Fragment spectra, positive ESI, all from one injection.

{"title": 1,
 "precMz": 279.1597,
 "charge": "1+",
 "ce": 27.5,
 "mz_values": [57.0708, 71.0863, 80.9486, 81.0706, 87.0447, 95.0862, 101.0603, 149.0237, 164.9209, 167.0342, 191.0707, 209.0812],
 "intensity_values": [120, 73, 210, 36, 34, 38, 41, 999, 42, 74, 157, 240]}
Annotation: Ion C16H23O4+, likely [M+H]+ of C16H22O4; structure open. Class: Benzene and substituted derivatives. (p = 0.97). RT = 5.9 min.
Assigned peaks: 209.0812 = C11H13O4+ (C5H10 lost); 191.0707 = C11H11O3+ (C5H12O lost); 167.0342 = C8H7O4+ (C8H16 lost); 149.0237 = C8H5O3+ (C8H18O lost); 101.0603 = C5H9O2+ (C11H14O2 lost); 71.0863 = C5H11+; 57.0708 = C4H9+
Structure candidates for C16H22O4 [M+H]+, most likely first: 2-O-pentan-2-yl 1-O-propyl benzene-1,2-dicarboxylate, CCCOC(=O)c1ccccc1C(=O)OC(C)CCC 6%; Dibutyl phthalate, CCCCOC(=O)c1ccccc1C(=O)OCCCC 4%; Diisobutyl phthalate, CC(C)COC(=O)c1ccccc1C(=O)OCC(C)C 3%; not listed 87%

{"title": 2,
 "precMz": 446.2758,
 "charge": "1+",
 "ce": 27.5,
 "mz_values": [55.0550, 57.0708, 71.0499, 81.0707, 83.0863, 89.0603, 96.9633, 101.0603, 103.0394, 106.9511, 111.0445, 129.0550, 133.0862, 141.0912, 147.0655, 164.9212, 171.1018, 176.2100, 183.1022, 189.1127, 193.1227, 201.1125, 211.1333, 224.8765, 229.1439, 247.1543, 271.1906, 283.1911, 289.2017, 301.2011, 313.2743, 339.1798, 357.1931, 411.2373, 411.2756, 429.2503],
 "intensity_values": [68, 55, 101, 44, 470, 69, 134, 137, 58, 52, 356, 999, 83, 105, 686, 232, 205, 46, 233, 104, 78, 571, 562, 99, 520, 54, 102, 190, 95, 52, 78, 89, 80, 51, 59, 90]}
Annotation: Ion C22H40NO8+, likely [M+NH4]+ of C22H36O8; structure open. (p = 0.91). RT = 6.0 min.
Assigned peaks: 429.2503 = C22H37O8+ (NH3 lost); 357.1931 = C18H29O7+ (C4H11NO lost); 313.2743 = C19H37O3+ (C3H3NO5 lost); 301.2011 = C16H29O5+ (C6H11NO3 lost); 289.2017 = C15H29O5+ (C7H11NO3 lost); 283.1911 = C16H27O4+ (C6H13NO4 lost); 271.1906 = C15H27O4+ (C7H13NO4 lost); 247.1543 = C12H23O5+ (C10H17NO3 lost); 229.1439 = C12H21O4+; 211.1333 = C12H19O3+; 201.1125 = C10H17O4+; 193.1227 = C12H17O2+; 189.1127 = C9H17O4+; 183.1022 = C10H15O3+; 171.1018 = C9H15O3+; 147.0655 = C6H11O4+; 141.0912 = C8H13O2+; 133.0862 = C6H13O3+; 129.0550 = C6H9O3+; 111.0445 = C6H7O2+; 103.0394 = C4H7O3+; 101.0603 = C5H9O2+; 89.0603 = C4H9O2+; 83.0863 = C6H11+; 81.0707 = C6H9+; 71.0499 = C4H7O+; 57.0708 = C4H9+; 55.0550 = C4H7+
Structure candidates for C22H36O8 [M+NH4]+, most likely first: O=C1CCCCC(=O)OCCCCOC(=O)CCCCC(=O)OCCCCCCO1 (in silico) 9%; CC1(C)COC(=O)CCCCC(=O)OCC(C)(C)COC(=O)CCCCC(=O)OC1 4%; O=C1CCCCCCC(=O)OCCCCOC(=O)CCCCC(=O)OCCCCO1 (in silico) 3%; not listed 84%

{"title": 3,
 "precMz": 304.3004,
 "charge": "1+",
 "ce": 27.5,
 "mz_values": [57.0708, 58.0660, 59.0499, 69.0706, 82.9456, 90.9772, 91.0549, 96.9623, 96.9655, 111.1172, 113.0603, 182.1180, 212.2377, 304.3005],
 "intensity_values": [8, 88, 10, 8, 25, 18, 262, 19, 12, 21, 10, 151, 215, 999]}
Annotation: [M]+ of C21H38N: Benzododecinium, CCCCCCCCCCCC[N+](C)(C)Cc1ccccc1, or an isomer much like it. (p = 0.99). RT = 5.9 min.
Assigned peaks: 304.3005 = C21H38N+ (precursor); 212.2377 = C14H30N+ (C7H8 lost); 111.1172 = C8H15+ (C13H23N lost); 91.0549 = C7H7+; 58.0660 = C3H8N+
Structure candidates for C21H38N [M]+, most likely first: Benzododecinium, CCCCCCCCCCCC[N+](C)(C)Cc1ccccc1 99%; not listed 1%

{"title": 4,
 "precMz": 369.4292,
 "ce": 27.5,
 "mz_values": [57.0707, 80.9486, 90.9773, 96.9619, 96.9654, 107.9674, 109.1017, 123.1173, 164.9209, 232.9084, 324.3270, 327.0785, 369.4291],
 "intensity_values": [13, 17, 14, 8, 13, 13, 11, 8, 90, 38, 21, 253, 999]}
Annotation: No confident match or formula. RT = 6.0 min

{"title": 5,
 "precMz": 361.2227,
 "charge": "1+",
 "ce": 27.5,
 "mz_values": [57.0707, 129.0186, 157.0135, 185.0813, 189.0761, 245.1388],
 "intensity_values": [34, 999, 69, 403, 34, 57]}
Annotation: Neutral formula C18H32O7 ([M+H]+); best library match Tributyl citrate, SMILES CCCCOC(=O)CC(O)(CC(=O)OCCCC)C(=O)OCCCC. RT = 5.8 min.
Assigned peaks: 185.0813 = C9H13O4+ (C9H20O3 lost); 157.0135 = C6H5O5+; 129.0186 = C5H5O4+; 57.0707 = C4H9+ (*CCCC)

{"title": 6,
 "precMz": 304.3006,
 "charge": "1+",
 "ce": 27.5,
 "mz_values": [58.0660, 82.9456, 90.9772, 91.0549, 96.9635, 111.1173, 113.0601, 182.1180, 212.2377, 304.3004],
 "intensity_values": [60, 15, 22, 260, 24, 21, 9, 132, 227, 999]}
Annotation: [M]+ of C21H38N: Benzododecinium, CCCCCCCCCCCC[N+](C)(C)Cc1ccccc1, or an isomer much like it. Class: Benzene and substituted derivatives. (p = 0.99). RT = 6.1 min.
Assigned peaks: 304.3004 = C21H38N+ (precursor); 212.2377 = C14H30N+ (C7H8 lost); 111.1173 = C8H15+ (C13H23N lost); 91.0549 = C7H7+; 58.0660 = C3H8N+
Structure candidates for C21H38N [M]+, most likely first: Benzododecinium, CCCCCCCCCCCC[N+](C)(C)Cc1ccccc1 99%; not listed 1%

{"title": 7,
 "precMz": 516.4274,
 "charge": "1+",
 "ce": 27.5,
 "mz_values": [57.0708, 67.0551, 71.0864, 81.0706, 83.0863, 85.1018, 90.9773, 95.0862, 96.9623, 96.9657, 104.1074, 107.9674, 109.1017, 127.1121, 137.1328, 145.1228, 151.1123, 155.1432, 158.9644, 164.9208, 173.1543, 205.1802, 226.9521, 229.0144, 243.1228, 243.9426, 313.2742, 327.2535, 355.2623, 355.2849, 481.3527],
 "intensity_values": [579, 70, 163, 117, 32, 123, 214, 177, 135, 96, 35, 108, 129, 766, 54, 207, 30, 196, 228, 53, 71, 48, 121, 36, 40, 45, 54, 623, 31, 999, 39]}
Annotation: Ion C29H58NO6+, likely [M+NH4]+ of C29H54O6; structure open. (p = 0.98). RT = 6.1 min.
Assigned peaks: 355.2849 = C21H39O4+ (C8H19NO2 lost); 327.2535 = C19H35O4+ (C10H23NO2 lost); 313.2742 = C19H37O3+; 205.1802 = C11H25O3+; 173.1543 = C10H21O2+; 155.1432 = C10H19O+; 145.1228 = C8H17O2+; 137.1328 = C10H17+; 127.1121 = C8H15O+; 109.1017 = C8H13+; 95.0862 = C7H11+; 85.1018 = C6H13+; 81.0706 = C6H9+; 71.0864 = C5H11+; 67.0551 = C5H7+; 57.0708 = C4H9+

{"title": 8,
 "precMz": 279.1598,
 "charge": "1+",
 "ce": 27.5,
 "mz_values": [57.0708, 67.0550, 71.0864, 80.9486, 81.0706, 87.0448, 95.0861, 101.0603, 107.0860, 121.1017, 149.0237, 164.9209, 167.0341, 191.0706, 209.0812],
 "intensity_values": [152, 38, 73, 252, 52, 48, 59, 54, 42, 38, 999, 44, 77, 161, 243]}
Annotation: Ion C16H23O4+, likely [M+H]+ of C16H22O4; structure open. Class: Benzene and substituted derivatives. (p = 0.97). RT = 6.1 min.
Assigned peaks: 209.0812 = C11H13O4+ (C5H10 lost); 191.0706 = C11H11O3+ (C5H12O lost); 167.0341 = C8H7O4+ (C8H16 lost); 149.0237 = C8H5O3+ (C8H18O lost); 107.0860 = C8H11+ (C8H12O4 lost); 101.0603 = C5H9O2+ (C11H14O2 lost); 95.0861 = C7H11+ (C9H12O4 lost); 87.0448 = C4H7O2+ (C12H16O2 lost); 81.0706 = C6H9+ (C10H14O4 lost); 71.0864 = C5H11+; 57.0708 = C4H9+
Structure candidates for C16H22O4 [M+H]+, most likely first: 2-O-pentan-2-yl 1-O-propyl benzene-1,2-dicarboxylate, CCCOC(=O)c1ccccc1C(=O)OC(C)CCC 6%; Dibutyl phthalate, CCCCOC(=O)c1ccccc1C(=O)OCCCC 4%; Diisobutyl phthalate, CC(C)COC(=O)c1ccccc1C(=O)OCC(C)C 3%; not listed 87%

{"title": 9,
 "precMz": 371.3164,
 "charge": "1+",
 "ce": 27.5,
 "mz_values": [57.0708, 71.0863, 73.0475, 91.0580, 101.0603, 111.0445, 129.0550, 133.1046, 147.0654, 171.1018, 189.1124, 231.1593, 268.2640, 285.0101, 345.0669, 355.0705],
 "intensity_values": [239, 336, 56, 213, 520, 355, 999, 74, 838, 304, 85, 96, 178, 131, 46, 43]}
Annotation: Tentative: Di(2-ethylhexyl) adipate (C22H42O4, [M+H]+), CCCCC(CC)COC(=O)CCCCC(=O)OCC(CC)CCCC, or a close isomer. RT = 6.0 min.
Assigned peaks: 147.0654 = C6H11O4+; 129.0550 = C6H9O3+; 111.0445 = C6H7O2+; 101.0603 = C5H9O2+; 71.0863 = C5H11+; 57.0708 = C4H9+

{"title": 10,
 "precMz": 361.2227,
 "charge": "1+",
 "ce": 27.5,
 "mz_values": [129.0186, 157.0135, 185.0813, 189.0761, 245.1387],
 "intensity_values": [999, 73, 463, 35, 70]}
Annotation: Level 2: Tributyl citrate | C18H32O7 | [M+H]+ | CCCCOC(=O)CC(O)(CC(=O)OCCCC)C(=O)OCCCC. RT = 6.0 min.
Assigned peaks: 185.0813 = C9H13O4+ (C9H20O3 lost); 157.0135 = C6H5O5+; 129.0186 = C5H5O4+

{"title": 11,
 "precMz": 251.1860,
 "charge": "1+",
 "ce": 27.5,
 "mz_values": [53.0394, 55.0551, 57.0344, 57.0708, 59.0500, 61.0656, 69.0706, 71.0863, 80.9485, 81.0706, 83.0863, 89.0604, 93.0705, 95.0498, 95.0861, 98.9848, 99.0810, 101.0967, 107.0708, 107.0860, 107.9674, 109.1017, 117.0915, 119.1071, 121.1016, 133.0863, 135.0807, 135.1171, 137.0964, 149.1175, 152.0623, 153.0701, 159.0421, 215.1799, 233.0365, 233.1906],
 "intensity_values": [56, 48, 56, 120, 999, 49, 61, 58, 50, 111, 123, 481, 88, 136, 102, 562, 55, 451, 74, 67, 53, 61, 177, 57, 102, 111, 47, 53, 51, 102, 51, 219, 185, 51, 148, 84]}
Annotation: Ion C12H27O5+, likely [M+H]+ of C12H26O5; structure open. (p = 0.96). RT = 6.1 min.
Assigned peaks: 149.1175 = C7H17O3+ (C5H10O2 lost); 137.0964 = C9H13O+ (C3H14O4 lost); 135.1171 = C10H15+ (C2H12O5 lost); 135.0807 = C9H11O+ (C3H16O4 lost); 133.0863 = C6H13O3+ (C6H14O2 lost); 121.1016 = C9H13+ (C3H14O5 lost); 119.1071 = C6H15O2+ (C6H12O3 lost); 117.0915 = C6H13O2+ (C6H14O3 lost); 109.1017 = C8H13+ (C4H14O5 lost); 107.0860 = C8H11+ (C4H16O5 lost); 107.0708 = C4H11O3+ (C8H16O2 lost); 101.0967 = C6H13O+ (C6H14O4 lost); 99.0810 = C6H11O+ (C6H16O4 lost); 95.0861 = C7H11+ (C5H16O5 lost); 95.0498 = C6H7O+ (C6H20O4 lost); 93.0705 = C7H9+ (C5H18O5 lost); 89.0604 = C4H9O2+ (C8H18O3 lost); 83.0863 = C6H11+ (C6H16O5 lost); 81.0706 = C6H9+ (C6H18O5 lost); 71.0863 = C5H11+ (C7H16O5 lost); 69.0706 = C5H9+ (C7H18O5 lost); 61.0656 = C3H9O+ (C9H18O4 lost); 59.0500 = C3H7O+ (C9H20O4 lost); 57.0708 = C4H9+ (C8H18O5 lost); 57.0344 = C3H5O+ (C9H22O4 lost); 55.0551 = C4H7+ (C8H20O5 lost); 53.0394 = C4H5+ (C8H22O5 lost)

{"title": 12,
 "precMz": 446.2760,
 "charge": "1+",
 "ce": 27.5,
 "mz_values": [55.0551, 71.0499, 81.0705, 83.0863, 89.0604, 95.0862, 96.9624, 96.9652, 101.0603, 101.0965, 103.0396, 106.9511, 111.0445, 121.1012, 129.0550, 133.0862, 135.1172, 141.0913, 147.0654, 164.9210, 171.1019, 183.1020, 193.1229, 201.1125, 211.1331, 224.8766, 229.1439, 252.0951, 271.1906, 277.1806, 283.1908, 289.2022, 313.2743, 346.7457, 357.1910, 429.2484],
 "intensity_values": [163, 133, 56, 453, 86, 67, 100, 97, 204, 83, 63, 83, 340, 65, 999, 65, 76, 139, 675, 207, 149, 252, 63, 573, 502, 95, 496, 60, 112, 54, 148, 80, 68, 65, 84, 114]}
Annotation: Ion C22H40NO8+, likely [M+NH4]+ of C22H36O8; structure open. (p = 0.91). RT = 6.1 min.
Assigned peaks: 357.1910 = C18H29O7+ (C4H11NO lost); 313.2743 = C19H37O3+ (C3H3NO5 lost); 289.2022 = C15H29O5+ (C7H11NO3 lost); 283.1908 = C16H27O4+ (C6H13NO4 lost); 271.1906 = C15H27O4+ (C7H13NO4 lost); 229.1439 = C12H21O4+; 211.1331 = C12H19O3+; 201.1125 = C10H17O4+; 193.1229 = C12H17O2+; 183.1020 = C10H15O3+; 171.1019 = C9H15O3+; 147.0654 = C6H11O4+; 141.0913 = C8H13O2+; 135.1172 = C10H15+; 133.0862 = C6H13O3+; 129.0550 = C6H9O3+; 121.1012 = C9H13+; 111.0445 = C6H7O2+; 103.0396 = C4H7O3+; 101.0965 = C6H13O+; 101.0603 = C5H9O2+; 95.0862 = C7H11+; 89.0604 = C4H9O2+; 83.0863 = C6H11+; 81.0705 = C6H9+; 71.0499 = C4H7O+; 55.0551 = C4H7+
Structure candidates for C22H36O8 [M+NH4]+, most likely first: O=C1CCCCC(=O)OCCCCOC(=O)CCCCC(=O)OCCCCCCO1 (in silico) 9%; CC1(C)COC(=O)CCCCC(=O)OCC(C)(C)COC(=O)CCCCC(=O)OC1 4%; O=C1CCCCCCC(=O)OCCCCOC(=O)CCCCC(=O)OCCCCO1 (in silico) 3%; not listed 84%

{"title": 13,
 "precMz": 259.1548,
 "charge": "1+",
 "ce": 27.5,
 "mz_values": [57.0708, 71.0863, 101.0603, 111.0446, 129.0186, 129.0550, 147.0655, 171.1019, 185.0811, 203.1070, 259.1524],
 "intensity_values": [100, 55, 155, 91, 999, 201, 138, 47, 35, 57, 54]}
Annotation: Ion C13H23O5+, likely [M+H]+ of C13H22O5; structure open. (p = 0.95). RT = 5.8 min.
Assigned peaks: 259.1524 = C13H23O5+ (precursor); 171.1019 = C9H15O3+ (C4H8O2 lost); 147.0655 = C6H11O4+ (C7H12O lost); 129.0550 = C6H9O3+ (C7H14O2 lost); 129.0186 = C5H5O4+ (C8H18O lost); 111.0446 = C6H7O2+ (C7H16O3 lost); 101.0603 = C5H9O2+ (C8H14O3 lost); 71.0863 = C5H11+ (C8H12O5 lost); 57.0708 = C4H9+
Structure candidates for C13H22O5 [M+H]+, most likely first: bis(2-methylpropyl) 3-oxopentanedioate, CC(C)COC(=O)CC(=O)CC(=O)OCC(C)C 9%; dibutyl 3-oxopentanedioate, CCCCOC(=O)CC(=O)CC(=O)OCCCC 8%; dibutyl 2-acetylpropanedioate, CCCCOC(=O)C(C(C)=O)C(=O)OCCCC 6%; bis(2-methylpropyl) 2-acetylpropanedioate, CC(=O)C(C(=O)OCC(C)C)C(=O)OCC(C)C 5%; not listed 72%

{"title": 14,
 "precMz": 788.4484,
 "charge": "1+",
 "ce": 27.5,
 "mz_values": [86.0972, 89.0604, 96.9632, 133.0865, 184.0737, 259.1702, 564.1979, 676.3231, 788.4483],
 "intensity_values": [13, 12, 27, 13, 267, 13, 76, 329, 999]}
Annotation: No confident match or formula. RT = 6.0 min

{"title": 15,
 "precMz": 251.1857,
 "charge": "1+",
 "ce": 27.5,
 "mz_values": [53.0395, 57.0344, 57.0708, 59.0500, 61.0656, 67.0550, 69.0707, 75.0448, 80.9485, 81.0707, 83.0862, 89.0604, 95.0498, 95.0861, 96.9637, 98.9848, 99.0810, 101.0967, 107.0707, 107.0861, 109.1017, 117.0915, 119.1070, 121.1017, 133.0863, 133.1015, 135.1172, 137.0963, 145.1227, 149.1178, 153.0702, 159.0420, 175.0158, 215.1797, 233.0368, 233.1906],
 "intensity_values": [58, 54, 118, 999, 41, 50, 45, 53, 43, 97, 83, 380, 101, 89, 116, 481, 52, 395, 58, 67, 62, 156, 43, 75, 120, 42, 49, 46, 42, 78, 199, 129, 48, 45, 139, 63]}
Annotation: Ion C12H27O5+, likely [M+H]+ of C12H26O5; structure open. (p = 0.97). RT = 5.9 min.
Assigned peaks: 149.1178 = C7H17O3+ (C5H10O2 lost); 145.1227 = C8H17O2+ (C4H10O3 lost); 137.0963 = C9H13O+ (C3H14O4 lost); 135.1172 = C10H15+ (C2H12O5 lost); 133.1015 = C10H13+ (C2H14O5 lost); 133.0863 = C6H13O3+ (C6H14O2 lost); 121.1017 = C9H13+ (C3H14O5 lost); 119.1070 = C6H15O2+ (C6H12O3 lost); 117.0915 = C6H13O2+ (C6H14O3 lost); 109.1017 = C8H13+ (C4H14O5 lost); 107.0861 = C8H11+ (C4H16O5 lost); 107.0707 = C4H11O3+ (C8H16O2 lost); 101.0967 = C6H13O+ (C6H14O4 lost); 99.0810 = C6H11O+ (C6H16O4 lost); 95.0861 = C7H11+ (C5H16O5 lost); 95.0498 = C6H7O+ (C6H20O4 lost); 89.0604 = C4H9O2+ (C8H18O3 lost); 83.0862 = C6H11+ (C6H16O5 lost); 81.0707 = C6H9+ (C6H18O5 lost); 75.0448 = C3H7O2+ (C9H20O3 lost); 69.0707 = C5H9+ (C7H18O5 lost); 67.0550 = C5H7+ (C7H20O5 lost); 61.0656 = C3H9O+ (C9H18O4 lost); 59.0500 = C3H7O+ (C9H20O4 lost); 57.0708 = C4H9+ (C8H18O5 lost); 57.0344 = C3H5O+ (C9H22O4 lost); 53.0395 = C4H5+ (C8H22O5 lost)

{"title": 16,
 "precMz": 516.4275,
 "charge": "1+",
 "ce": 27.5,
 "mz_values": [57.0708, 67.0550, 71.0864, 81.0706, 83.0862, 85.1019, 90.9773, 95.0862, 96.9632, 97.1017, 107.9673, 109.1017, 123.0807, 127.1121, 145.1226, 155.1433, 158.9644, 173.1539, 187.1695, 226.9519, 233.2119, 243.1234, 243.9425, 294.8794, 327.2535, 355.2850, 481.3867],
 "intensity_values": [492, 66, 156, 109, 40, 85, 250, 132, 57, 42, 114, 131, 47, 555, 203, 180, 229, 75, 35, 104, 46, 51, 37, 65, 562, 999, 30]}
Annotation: Ion C29H58NO6+, likely [M+NH4]+ of C29H54O6; structure open. (p = 0.98). RT = 5.8 min.
Assigned peaks: 355.2850 = C21H39O4+ (C8H19NO2 lost); 327.2535 = C19H35O4+ (C10H23NO2 lost); 243.1234 = C12H19O5+; 233.2119 = C13H29O3+; 173.1539 = C10H21O2+; 155.1433 = C10H19O+; 145.1226 = C8H17O2+; 127.1121 = C8H15O+; 123.0807 = C8H11O+; 109.1017 = C8H13+; 97.1017 = C7H13+; 95.0862 = C7H11+; 85.1019 = C6H13+; 81.0706 = C6H9+; 71.0864 = C5H11+; 67.0550 = C5H7+; 57.0708 = C4H9+

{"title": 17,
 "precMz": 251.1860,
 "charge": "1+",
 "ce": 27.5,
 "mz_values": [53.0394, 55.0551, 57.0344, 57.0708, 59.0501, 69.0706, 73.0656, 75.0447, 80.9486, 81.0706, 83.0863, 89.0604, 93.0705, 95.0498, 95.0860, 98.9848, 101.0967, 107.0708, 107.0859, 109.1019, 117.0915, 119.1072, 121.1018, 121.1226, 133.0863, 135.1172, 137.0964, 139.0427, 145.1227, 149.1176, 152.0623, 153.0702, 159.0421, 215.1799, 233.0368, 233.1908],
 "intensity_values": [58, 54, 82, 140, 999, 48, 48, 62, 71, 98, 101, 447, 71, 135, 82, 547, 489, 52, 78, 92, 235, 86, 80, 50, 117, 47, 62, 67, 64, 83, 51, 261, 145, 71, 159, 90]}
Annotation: Ion C12H27O5+, likely [M+H]+ of C12H26O5; structure open. (p = 0.96). RT = 5.8 min.
Assigned peaks: 149.1176 = C7H17O3+ (C5H10O2 lost); 145.1227 = C8H17O2+ (C4H10O3 lost); 137.0964 = C9H13O+ (C3H14O4 lost); 135.1172 = C10H15+ (C2H12O5 lost); 133.0863 = C6H13O3+ (C6H14O2 lost); 121.1018 = C9H13+ (C3H14O5 lost); 119.1072 = C6H15O2+ (C6H12O3 lost); 117.0915 = C6H13O2+ (C6H14O3 lost); 109.1019 = C8H13+ (C4H14O5 lost); 107.0859 = C8H11+ (C4H16O5 lost); 107.0708 = C4H11O3+ (C8H16O2 lost); 101.0967 = C6H13O+ (C6H14O4 lost); 95.0860 = C7H11+ (C5H16O5 lost); 95.0498 = C6H7O+ (C6H20O4 lost); 93.0705 = C7H9+ (C5H18O5 lost); 89.0604 = C4H9O2+ (C8H18O3 lost); 83.0863 = C6H11+ (C6H16O5 lost); 81.0706 = C6H9+ (C6H18O5 lost); 75.0447 = C3H7O2+ (C9H20O3 lost); 73.0656 = C4H9O+ (C8H18O4 lost); 69.0706 = C5H9+ (C7H18O5 lost); 59.0501 = C3H7O+ (C9H20O4 lost); 57.0708 = C4H9+ (C8H18O5 lost); 57.0344 = C3H5O+ (C9H22O4 lost); 55.0551 = C4H7+ (C8H20O5 lost); 53.0394 = C4H5+ (C8H22O5 lost)

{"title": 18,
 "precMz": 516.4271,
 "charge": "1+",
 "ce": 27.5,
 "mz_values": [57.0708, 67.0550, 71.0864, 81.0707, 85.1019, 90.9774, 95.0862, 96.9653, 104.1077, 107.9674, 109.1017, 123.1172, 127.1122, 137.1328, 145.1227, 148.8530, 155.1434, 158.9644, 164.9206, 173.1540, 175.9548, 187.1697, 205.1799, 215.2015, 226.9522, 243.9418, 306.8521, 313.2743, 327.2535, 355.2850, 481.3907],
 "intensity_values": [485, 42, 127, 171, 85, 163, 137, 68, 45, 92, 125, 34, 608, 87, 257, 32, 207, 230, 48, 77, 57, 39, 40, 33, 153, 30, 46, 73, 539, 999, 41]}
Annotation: Ion C29H58NO6+, likely [M+NH4]+ of C29H54O6; structure open. Class: Glycerolipids. (p = 0.98). RT = 6.0 min.
Assigned peaks: 481.3907 = C29H53O5+ (H2O + NH3 lost); 355.2850 = C21H39O4+ (C8H19NO2 lost); 327.2535 = C19H35O4+ (C10H23NO2 lost); 313.2743 = C19H37O3+; 173.1540 = C10H21O2+; 155.1434 = C10H19O+; 145.1227 = C8H17O2+; 137.1328 = C10H17+; 127.1122 = C8H15O+; 109.1017 = C8H13+; 95.0862 = C7H11+; 85.1019 = C6H13+; 81.0707 = C6H9+; 71.0864 = C5H11+; 67.0550 = C5H7+; 57.0708 = C4H9+

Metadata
Organism: Homo sapiens
Acquired on: Thermo Q Exactive Orbitrap
This injection: extract: acetonitrile phase (polar lipids); material: adipose tissue; clinical group: healthy; sample source: Abdominal WAT; chromatography: Reversed phase; Thermo Accucore C18 (150 x 2.1mm,2.6um); extraction phase: ACN
Project: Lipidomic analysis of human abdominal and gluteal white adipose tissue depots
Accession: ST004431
